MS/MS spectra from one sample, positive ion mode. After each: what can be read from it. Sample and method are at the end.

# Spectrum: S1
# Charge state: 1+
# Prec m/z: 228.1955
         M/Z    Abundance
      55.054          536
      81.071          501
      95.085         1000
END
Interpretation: Ion formula C13H26NO2+; adduct and structure open. Estimated probability 1.00. It comes off at 13.6 min. Collision energy 50.
Fragment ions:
  95.085: C7H11+
  81.071: C6H9+
  55.054: C4H7+
Possible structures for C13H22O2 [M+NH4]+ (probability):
  Neryl propionate, CCC(=O)OCC=C(C)CCC=C(C)C 0.35
  other 0.65

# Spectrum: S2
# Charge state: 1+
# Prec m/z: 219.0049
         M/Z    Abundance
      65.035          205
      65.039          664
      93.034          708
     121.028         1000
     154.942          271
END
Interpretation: Ion formula C7H8O6P+; adduct and structure open. Estimated probability 0.96. It comes off at 13.6 min. Collision energy 50.
Fragment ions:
  121.028: C7H5O2+ (H3PO4 lost)
  93.034: C6H5O+
  65.039: C5H5+
Possible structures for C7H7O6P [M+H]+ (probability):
  phosphono (E)-3-(furan-2-yl)prop-2-enoate, O=C(C=Cc1ccco1)OP(=O)(O)O 0.15
  other 0.85

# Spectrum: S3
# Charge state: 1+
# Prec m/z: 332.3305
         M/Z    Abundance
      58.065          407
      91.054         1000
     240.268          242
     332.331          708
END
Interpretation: [M]+ of C23H42N: Benzyl-dimethyl-tetradecylammonium, CCCCCCCCCCCCCC[N+](C)(C)Cc1ccccc1, or an isomer much like it. Class: Benzene and substituted derivatives. Estimated probability 0.96. It comes off at 13.6 min. Collision energy 50.
Fragment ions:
  332.331: precursor
  240.268: C16H34N+ (C7H8 lost)
  91.054: C7H7+
  58.065: C3H8N+
Possible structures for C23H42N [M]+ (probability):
  Benzyl-dimethyl-tetradecylammonium, CCCCCCCCCCCCCC[N+](C)(C)Cc1ccccc1 0.96
  other 0.04

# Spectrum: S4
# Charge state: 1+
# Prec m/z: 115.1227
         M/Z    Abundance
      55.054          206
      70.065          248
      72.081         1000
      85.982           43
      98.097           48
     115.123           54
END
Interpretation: Likely formula C6H14N2 ([M+H]+, ion C6H15N2+). Estimated probability 0.74. It comes off at 13.6 min. Collision energy 50.
Fragment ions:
  115.123: precursor
  98.097: C6H12N+ (NH3 lost)
  72.081: C4H10N+ (C2H5N lost)
  70.065: C4H8N+ (C2H7N lost)
  55.054: C4H7+ (C2H8N2 lost)
Possible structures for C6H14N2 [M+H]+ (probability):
  2,4,5-trimethylimidazolidine, CC1NC(C)C(C)N1 0.05
  2-methyl-1,3-diazepane, CC1NCCCCN1 0.04
  N'-ethenylbutane-1,4-diamine, C=CNCCCCN 0.04
  2-(aziridin-1-yl)-2-methylpropan-1-amine, CC(C)(CN)N1CC1 0.03
  other 0.84

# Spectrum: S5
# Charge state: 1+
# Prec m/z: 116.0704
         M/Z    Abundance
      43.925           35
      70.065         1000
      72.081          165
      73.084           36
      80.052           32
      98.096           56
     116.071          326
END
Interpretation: Ion formula C5H10NO2+; adduct and structure open. Possibly formed in the source. Estimated probability 1.00. It comes off at 13.6 min. Collision energy 50.
Fragment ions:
  116.071: precursor
  72.081: C4H10N+ (CO2 lost)
  70.065: C4H8N+ (CH2O2 lost)

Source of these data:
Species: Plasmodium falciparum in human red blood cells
Mass spectrometer: Thermo Orbitrap Exploris 240
Sample metadata: strain: PfD7-GFP; health: infected; time: 12 h; dose: 41 µM; material: red blood cells; chromatography: HILIC; Atlantis Premier BEH Z-HILIC (100 x 2.1mm, 1.7um)
Dataset: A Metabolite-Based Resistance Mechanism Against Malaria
